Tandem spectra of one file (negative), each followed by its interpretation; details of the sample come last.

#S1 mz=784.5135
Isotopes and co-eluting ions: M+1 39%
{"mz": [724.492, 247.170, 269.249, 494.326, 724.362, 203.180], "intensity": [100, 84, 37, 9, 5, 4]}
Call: [M+HCOO]- of PC 16:4_17:0, C41H74NO8P (rule-based lipid annotation). Chain lengths come from the fragments; sn-positions and double-bond positions are open. Retention 11.1 min. Energy setting: 21.5.
Peak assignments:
- m/z 203.180 C15H23-
- m/z 247.170 C16H23O2-
- m/z 269.249 C17H33O2-
- m/z 494.326 C24H49NO7P-
- m/z 724.492 C40H71NO8P- (C2H4O2 lost)

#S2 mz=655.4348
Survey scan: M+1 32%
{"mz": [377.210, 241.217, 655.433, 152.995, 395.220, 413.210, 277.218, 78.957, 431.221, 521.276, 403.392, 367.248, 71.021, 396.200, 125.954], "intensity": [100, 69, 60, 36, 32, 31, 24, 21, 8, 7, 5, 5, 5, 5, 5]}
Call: Level 3: PA 15:0_18:3 | C36H65O8P | [M-H]-. Retention 11.5 min. Energy setting: 21.5.
Peak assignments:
- m/z 241.217 C15H29O2-
- m/z 277.218 C18H29O2-
- m/z 377.210 C18H34O6P-
- m/z 395.220 C18H36O7P-
- m/z 413.210 C21H34O6P-
- m/z 431.221 C21H36O7P-
- m/z 655.433 C36H64O8P- (precursor)

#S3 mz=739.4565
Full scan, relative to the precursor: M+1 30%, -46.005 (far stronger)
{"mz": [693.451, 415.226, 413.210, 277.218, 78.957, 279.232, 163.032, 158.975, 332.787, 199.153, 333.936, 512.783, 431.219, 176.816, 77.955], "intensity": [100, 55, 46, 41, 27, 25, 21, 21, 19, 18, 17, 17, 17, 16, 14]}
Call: The ion is C40H68O10P-. Likely class: Glycerophospholipids. Retention 11.6 min. Energy setting: 21.5.
Peak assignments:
- m/z 277.218 C18H29O2-
- m/z 279.232 C18H31O2-
- m/z 413.210 C21H34O6P-
- m/z 415.226 C21H36O6P-
- m/z 693.451 C39H66O8P- (CH2O2 lost)

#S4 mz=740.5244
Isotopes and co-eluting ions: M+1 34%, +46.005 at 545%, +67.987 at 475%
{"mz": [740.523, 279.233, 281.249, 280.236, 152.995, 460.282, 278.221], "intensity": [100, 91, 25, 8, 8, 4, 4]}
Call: C41H75NO8P-; most likely C41H76NO8P as [M-H]-. No structure assigned. Likely class: Glycerophospholipids. Retention 11.6 min. Energy setting: 21.5.
Peak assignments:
- m/z 152.995 C3H6O5P-
- m/z 279.233 C18H31O2-
- m/z 281.249 C18H33O2-
- m/z 740.523 C41H75NO8P- (precursor)

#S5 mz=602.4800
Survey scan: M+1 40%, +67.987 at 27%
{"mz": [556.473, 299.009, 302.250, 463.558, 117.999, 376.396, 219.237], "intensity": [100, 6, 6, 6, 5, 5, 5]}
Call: Ion formula probably C37H64NO5-. Retention 11.7 min. Energy setting: 21.5.
Peak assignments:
- m/z 302.250 C20H32NO-
- m/z 376.396 C26H50N-
- m/z 556.473 C36H62NO3- (CH2O2 lost)

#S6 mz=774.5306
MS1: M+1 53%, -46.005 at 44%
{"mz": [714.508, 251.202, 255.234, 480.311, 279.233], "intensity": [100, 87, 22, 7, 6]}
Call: Head-group and chain ions give phosphatidylcholine: PC 16:0_16:2, C40H76NO8P, [M+HCOO]-. Double-bond positions are not determined. Retention 12.3 min. Energy setting: 21.5.
Peak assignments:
- m/z 251.202 C16H27O2-
- m/z 255.234 C16H31O2-
- m/z 279.233 C18H31O2-
- m/z 480.311 C23H47NO7P-
- m/z 714.508 C39H73NO8P- (C2H4O2 lost)

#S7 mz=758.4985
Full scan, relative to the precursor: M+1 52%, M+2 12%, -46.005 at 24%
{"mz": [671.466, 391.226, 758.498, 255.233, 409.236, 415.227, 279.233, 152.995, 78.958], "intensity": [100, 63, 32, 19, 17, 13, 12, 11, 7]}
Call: The ion is C40H73NO10P-. Likely class: Glycerophospholipids. Retention 12.9 min. Energy setting: 21.5.
Peak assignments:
- m/z 255.233 C16H31O2-
- m/z 279.233 C18H31O2-
- m/z 391.226 C19H36O6P-
- m/z 409.236 C19H38O7P-
- m/z 415.227 C28H31O3-
- m/z 671.466 C37H68O8P- (C3H5NO2 lost)
- m/z 758.498 C40H73NO10P- (precursor)

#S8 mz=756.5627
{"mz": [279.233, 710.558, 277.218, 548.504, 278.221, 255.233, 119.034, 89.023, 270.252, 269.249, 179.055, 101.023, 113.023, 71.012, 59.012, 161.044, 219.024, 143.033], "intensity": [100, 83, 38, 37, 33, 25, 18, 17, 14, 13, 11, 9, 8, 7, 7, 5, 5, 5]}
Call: The ion is C42H78NO10-. Likely class: Sphingolipids. Retention 13.4 min. Energy setting: 21.5.
Peak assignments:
- m/z 255.233 C16H31O2-
- m/z 269.249 C17H33O2-
- m/z 277.218 C18H29O2-
- m/z 279.233 C18H31O2-
- m/z 548.504 C35H66NO3-
- m/z 710.558 C41H76NO8- (CH2O2 lost)

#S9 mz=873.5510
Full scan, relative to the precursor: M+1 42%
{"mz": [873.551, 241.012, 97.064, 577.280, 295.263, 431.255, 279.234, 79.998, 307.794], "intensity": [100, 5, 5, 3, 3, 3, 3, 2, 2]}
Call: [M-H]- of PI 18:2_19:1, C46H83O13P (rule-based lipid annotation). Retention 13.6 min. Energy setting: 21.5.
Peak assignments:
- m/z 241.012 C6H10O8P-
- m/z 279.234 C18H31O2-
- m/z 873.551 C46H82O13P- (precursor)

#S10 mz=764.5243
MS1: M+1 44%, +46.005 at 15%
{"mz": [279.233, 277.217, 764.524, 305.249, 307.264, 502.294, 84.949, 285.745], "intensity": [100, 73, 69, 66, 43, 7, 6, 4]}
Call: Lipid: PE 38:5 (C43H76NO8P, [M-H]-). Retention 13.6 min. Energy setting: 21.5.
Peak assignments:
- m/z 277.217 C18H29O2-
- m/z 279.233 C18H31O2-
- m/z 305.249 C20H33O2-
- m/z 307.264 C20H35O2-
- m/z 502.294 C25H45NO7P-
- m/z 764.524 C43H75NO8P- (precursor)

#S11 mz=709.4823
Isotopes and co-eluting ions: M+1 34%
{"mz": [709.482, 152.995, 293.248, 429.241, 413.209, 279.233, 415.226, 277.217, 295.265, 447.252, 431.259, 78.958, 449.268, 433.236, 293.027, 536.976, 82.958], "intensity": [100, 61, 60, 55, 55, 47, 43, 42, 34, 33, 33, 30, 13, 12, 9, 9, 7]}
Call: [M-H]- of PA 37:4, C40H71O8P (rule-based lipid annotation). Retention 13.7 min. Energy setting: 21.5.
Peak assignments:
- m/z 152.995 C3H6O5P-
- m/z 277.217 C18H29O2-
- m/z 279.233 C18H31O2-
- m/z 293.248 C19H33O2-
- m/z 295.265 C19H35O2-
- m/z 413.209 C21H34O6P-
- m/z 415.226 C21H36O6P-
- m/z 429.241 C22H38O6P-
- m/z 433.236 C21H38O7P-
- m/z 447.252 C22H40O7P-
- m/z 449.268 C22H42O7P-
- m/z 709.482 C40H70O8P- (precursor)

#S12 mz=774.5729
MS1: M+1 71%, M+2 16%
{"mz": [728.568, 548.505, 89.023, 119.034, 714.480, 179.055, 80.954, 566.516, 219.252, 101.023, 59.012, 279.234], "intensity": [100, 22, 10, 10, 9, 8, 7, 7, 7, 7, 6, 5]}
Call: The ion is C42H80NO11-. Retention 13.8 min. Energy setting: 21.5.
Peak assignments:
- m/z 279.234 C18H31O2-
- m/z 548.505 C35H66NO3-
- m/z 566.516 C35H68NO4-
- m/z 728.568 C41H78NO9- (CH2O2 lost)

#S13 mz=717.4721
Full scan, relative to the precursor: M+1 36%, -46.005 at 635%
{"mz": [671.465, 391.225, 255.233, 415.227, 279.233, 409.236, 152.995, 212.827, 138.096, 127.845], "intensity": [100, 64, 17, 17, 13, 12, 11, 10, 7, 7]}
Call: The ion is C38H70O10P-. Likely class: Glycerophospholipids. Retention 14.1 min. Energy setting: 21.5.
Peak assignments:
- m/z 255.233 C16H31O2-
- m/z 279.233 C18H31O2-
- m/z 391.225 C19H36O6P-
- m/z 409.236 C19H38O7P-
- m/z 415.227 C21H36O6P-
- m/z 671.465 C37H68O8P- (CH2O2 lost)

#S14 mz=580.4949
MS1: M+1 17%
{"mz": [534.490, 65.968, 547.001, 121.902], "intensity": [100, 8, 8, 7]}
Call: The ion is C35H66NO5-. Retention 14.3 min. Energy setting: 21.5.
Peak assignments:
- m/z 534.490 C34H64NO3- (CH2O2 lost)

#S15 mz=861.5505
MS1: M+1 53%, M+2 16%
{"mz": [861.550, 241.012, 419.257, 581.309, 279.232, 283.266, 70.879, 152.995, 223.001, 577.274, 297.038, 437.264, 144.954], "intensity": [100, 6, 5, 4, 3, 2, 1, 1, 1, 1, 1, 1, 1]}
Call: The ion is C45H82O13P-. Likely class: Glycerophospholipids. Retention 14.8 min. Energy setting: 21.5.
Peak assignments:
- m/z 223.001 C6H8O7P-
- m/z 241.012 C6H10O8P-
- m/z 279.232 C18H31O2-
- m/z 297.038 C9H14O9P-
- m/z 419.257 C21H40O6P-
- m/z 581.309 C27H50O11P-
- m/z 861.550 C45H82O13P- (precursor)

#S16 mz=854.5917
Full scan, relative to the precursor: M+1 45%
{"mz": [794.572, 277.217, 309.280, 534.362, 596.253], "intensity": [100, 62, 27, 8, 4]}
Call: Lipid: PC 18:3_20:1 (C46H84NO8P, [M+HCOO]-). Double-bond positions are not determined. Retention 14.9 min. Energy setting: 21.5.
Peak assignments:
- m/z 277.217 C18H29O2-
- m/z 309.280 C20H37O2-
- m/z 794.572 C45H81NO8P- (C2H4O2 lost)

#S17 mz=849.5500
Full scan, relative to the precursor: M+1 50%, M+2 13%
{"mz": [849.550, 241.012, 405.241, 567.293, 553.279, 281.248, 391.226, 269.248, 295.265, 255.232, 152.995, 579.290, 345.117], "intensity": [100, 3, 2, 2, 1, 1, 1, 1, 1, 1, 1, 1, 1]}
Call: Fragments are those of a phosphatidylinositol. Mass fits PI 35:1, C44H83O13P, as [M-H]-. Sum composition; the individual chains are not resolved. Retention 15.0 min. Energy setting: 21.5.
Peak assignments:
- m/z 241.012 C6H10O8P-
- m/z 255.232 C16H31O2-
- m/z 269.248 C17H33O2-
- m/z 281.248 C18H33O2-
- m/z 295.265 C19H35O2-
- m/z 391.226 C19H36O6P-
- m/z 405.241 C20H38O6P-
- m/z 553.279 C25H46O11P-
- m/z 567.293 C26H48O11P-
- m/z 849.550 C44H82O13P- (precursor)

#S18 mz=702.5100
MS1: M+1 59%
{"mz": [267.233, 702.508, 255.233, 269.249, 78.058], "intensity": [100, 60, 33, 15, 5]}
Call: C38H73NO8P-; most likely C38H74NO8P as [M-H]-. No structure assigned. Likely class: Glycerophospholipids. Retention 15.4 min. Energy setting: 21.5.
Peak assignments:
- m/z 255.233 C16H31O2-
- m/z 267.233 C17H31O2-
- m/z 269.249 C17H33O2-
- m/z 702.508 C38H73NO8P- (precursor)

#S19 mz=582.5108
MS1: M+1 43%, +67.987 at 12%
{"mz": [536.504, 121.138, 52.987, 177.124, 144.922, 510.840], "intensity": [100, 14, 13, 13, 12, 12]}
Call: The ion is C35H68NO5-. Likely class: Sphingolipids. Retention 15.4 min. Energy setting: 21.5.
Peak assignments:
- m/z 536.504 C34H66NO3- (CH2O2 lost)

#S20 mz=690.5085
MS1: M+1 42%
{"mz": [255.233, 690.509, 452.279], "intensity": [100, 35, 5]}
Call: The ion is C37H73NO8P-. Likely class: Glycerophospholipids. Retention 15.9 min. Energy setting: 21.5.
Peak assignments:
- m/z 255.233 C16H31O2-
- m/z 452.279 C21H43NO7P-
- m/z 690.509 C37H73NO8P- (precursor)

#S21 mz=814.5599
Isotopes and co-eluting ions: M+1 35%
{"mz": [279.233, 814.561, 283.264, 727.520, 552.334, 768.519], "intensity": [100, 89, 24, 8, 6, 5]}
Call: The ion is C42H82NNaO10P-. This ion alone may not settle the call. Retention 16.2 min. Energy setting: 21.5.
Peak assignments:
- m/z 279.233 C18H31O2-
- m/z 283.264 C18H35O2-
- m/z 814.561 C42H82NNaO10P- (precursor)

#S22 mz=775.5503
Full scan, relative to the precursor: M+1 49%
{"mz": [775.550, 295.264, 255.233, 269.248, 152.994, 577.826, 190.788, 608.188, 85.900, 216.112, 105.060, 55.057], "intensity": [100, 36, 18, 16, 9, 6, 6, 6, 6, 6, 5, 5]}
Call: Ion formula probably C42H80O10P-. Retention 16.3 min. Energy setting: 21.5.
Peak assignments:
- m/z 255.233 C16H31O2-
- m/z 269.248 C17H33O2-
- m/z 295.264 C19H35O2-
- m/z 775.550 C42H80O10P- (precursor)

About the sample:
Source: Solanum lycopersicum
Instrument: Thermo Q Exactive Plus Orbitrap
Sample metadata: method: C30 reversed phase, negative mode; extract: isopropanol/chloroform/methanol lipid extraction; strain: Moneymaker; treatment: hypoxia (48 h waterlogging); material: roots; chromatography: Reversed phase; Thermo Accucore C30 (150 x 2.1mm,2.6um)
Project: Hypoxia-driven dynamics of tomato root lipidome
